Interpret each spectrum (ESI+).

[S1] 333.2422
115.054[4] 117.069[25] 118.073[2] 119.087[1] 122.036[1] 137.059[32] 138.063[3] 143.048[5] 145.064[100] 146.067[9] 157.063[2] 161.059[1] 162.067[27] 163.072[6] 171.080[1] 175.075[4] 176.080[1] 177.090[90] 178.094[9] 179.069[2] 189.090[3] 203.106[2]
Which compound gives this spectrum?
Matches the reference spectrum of 10-Gingerol. Formula C21H34O4, ion [M+H-H2O]+, structure CCCCCCCCCC(O)CC(=O)CCc1ccc(O)c(OC)c1. Chain, branch and double-bond positions are not determined. Compound class: Phenols. RT = 7.3 min.
Annotated peaks: m/z 117.069 C9H9+ | m/z 137.059 C8H9O2+ | m/z 145.064 C10H9O+ | m/z 162.067 C10H10O2+• | m/z 177.090 C11H13O2+

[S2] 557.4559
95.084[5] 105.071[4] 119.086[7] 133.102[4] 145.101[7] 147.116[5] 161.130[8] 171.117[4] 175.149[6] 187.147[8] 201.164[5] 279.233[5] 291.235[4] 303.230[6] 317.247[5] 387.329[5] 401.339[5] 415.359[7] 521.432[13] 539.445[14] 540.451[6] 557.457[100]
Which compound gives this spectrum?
Composition C36H61O4+; not identified further. Estimated probability 0.92. RT = 7.1 min.
Annotated peaks: m/z 95.084 C7H11+ | m/z 119.086 C9H11+ | m/z 145.101 C11H13+ | m/z 147.116 C11H15+ | m/z 171.117 C13H15+ | m/z 187.147 C14H19+ | m/z 201.164 C15H21+ | m/z 303.230 C20H31O2+ | m/z 317.247 C21H33O2+ | m/z 401.339 C27H45O2+ | m/z 521.432 C36H57O2+ (loss of 2 H2O) | m/z 539.445 C36H59O3+ (loss of H2O) | m/z 557.457 precursor

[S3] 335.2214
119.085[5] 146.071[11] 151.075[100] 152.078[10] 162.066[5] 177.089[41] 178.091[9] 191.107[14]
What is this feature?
Composition C20H31O4+; not identified further. Estimated probability 1.00. RT = 7.5 min.
Annotated peaks: m/z 119.085 C9H11+ | m/z 151.075 C9H11O2+ | m/z 177.089 C11H13O2+

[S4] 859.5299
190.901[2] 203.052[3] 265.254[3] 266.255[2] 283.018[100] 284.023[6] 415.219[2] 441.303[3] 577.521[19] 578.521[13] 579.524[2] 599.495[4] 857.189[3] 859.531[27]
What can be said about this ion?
Ion C43H81NaO13P+, likely [M+Na]+ of C43H81O13P; structure open. Class: Glycerophospholipids. Estimated probability 0.96. RT = 10.1 min.
Annotated peaks: m/z 283.018 C6H13NaO9P+ | m/z 859.531 precursor

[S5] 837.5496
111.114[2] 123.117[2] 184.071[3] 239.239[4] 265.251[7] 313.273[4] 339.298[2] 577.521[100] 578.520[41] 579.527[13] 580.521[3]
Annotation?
Ion C43H82O13P+, likely [M+H]+ of C43H81O13P; structure open. Class: Glycerophospholipids. Estimated probability 0.99. RT = 10.2 min.
Annotated peaks: m/z 265.251 C18H33O+ | m/z 313.273 C19H37O3+ | m/z 577.521 C37H69O4+

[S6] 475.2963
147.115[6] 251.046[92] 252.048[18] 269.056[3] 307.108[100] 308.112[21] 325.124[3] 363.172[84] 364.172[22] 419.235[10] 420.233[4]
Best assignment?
Ion C28H44O4P+, likely [M+H]+ of C28H43O4P; structure open. Class: Organic phosphoric acids and derivatives. Estimated probability 0.90. RT = 8.2 min.
Chance of each structure for C28H43O4P [M+H]+: 30% bis(2,4-ditert-butylphenyl) hydrogen phosphate, CC(C)(C)c1ccc(OP(=O)(O)Oc2ccc(C(C)(C)C)cc2C(C)(C)C)c(C(C)(C)C)c1 | 7% bis(2,6-ditert-butylphenyl) hydrogen phosphate, CC(C)(C)c1cccc(C(C)(C)C)c1OP(=O)(O)Oc1c(C(C)(C)C)cccc1C(C)(C)C | 4% CC(C)(C)CC(C)(C)c1ccc(OP(=O)(O)Oc2ccc(C(C)(C)CC(C)(C)C)cc2)cc1 | 3% bis(3,5-ditert-butylphenyl) hydrogen phosphate, CC(C)(C)c1cc(OP(=O)(O)Oc2cc(C(C)(C)C)cc(C(C)(C)C)c2)cc(C(C)(C)C)c1 | 56% other
Annotated peaks: m/z 251.046 C12H12O4P+ | m/z 307.108 C16H20O4P+ | m/z 363.172 C20H28O4P+ | m/z 419.235 C24H36O4P+ (loss of C4H8)

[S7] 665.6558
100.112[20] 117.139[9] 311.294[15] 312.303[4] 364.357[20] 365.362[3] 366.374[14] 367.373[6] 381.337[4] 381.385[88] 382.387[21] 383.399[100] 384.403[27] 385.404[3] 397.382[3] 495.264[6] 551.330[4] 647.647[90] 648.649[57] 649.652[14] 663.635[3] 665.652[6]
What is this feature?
Ion C42H85N2O3+, likely [M+H]+ of C42H84N2O3; structure open. Class: Fatty Acyls. Estimated probability 0.99. RT = 11.3 min.
Chance of each structure for C42H84N2O3 [M+H]+: 19% CCCCCCCCCCCCCCCCCC(=O)NCCCCCCNC(=O)CCCCCCCCCCC(O)CCCCCC (in silico) | 81% other
Annotated peaks: m/z 100.112 C6H14N+ | m/z 117.139 C6H17N2+ | m/z 311.294 C20H39O2+ | m/z 364.357 C24H46NO+ | m/z 366.374 C24H48NO+ | m/z 381.385 C24H49N2O+ | m/z 383.399 C24H51N2O+ | m/z 647.647 C42H83N2O2+ (loss of H2O) | m/z 665.652 precursor

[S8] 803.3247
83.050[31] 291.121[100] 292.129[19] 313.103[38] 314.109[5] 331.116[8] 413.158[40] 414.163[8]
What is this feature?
Composition C42H52NaO14+; not identified further. Class: Benzodioxoles. Estimated probability 0.91. RT = 7.5 min.
Chance of each structure for C21H26O7 [2M+Na]+: 30% CC=C(C)C(=O)OC(C)C(OC(=O)C(C)=CC)c1cc(OC)c2c(c1)OCO2 | 70% other
Annotated peaks: m/z 291.121 C16H19O5+ | m/z 313.103 C16H18NaO5+

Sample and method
Source given for the study: food metagenome
Acquired on: maXis
Preparation in this study: Standard global foodomics ethanol extraction; C18 reversed-phase UHPLC; Bruker maXis Impact QTOF, positive polarity LC-MS/MS.
Extract: ethanol extraction
Method: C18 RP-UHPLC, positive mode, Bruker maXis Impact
Beverage category: plant
Material: roots 2-pressed juice
Dataset: GFOP beverage
Repository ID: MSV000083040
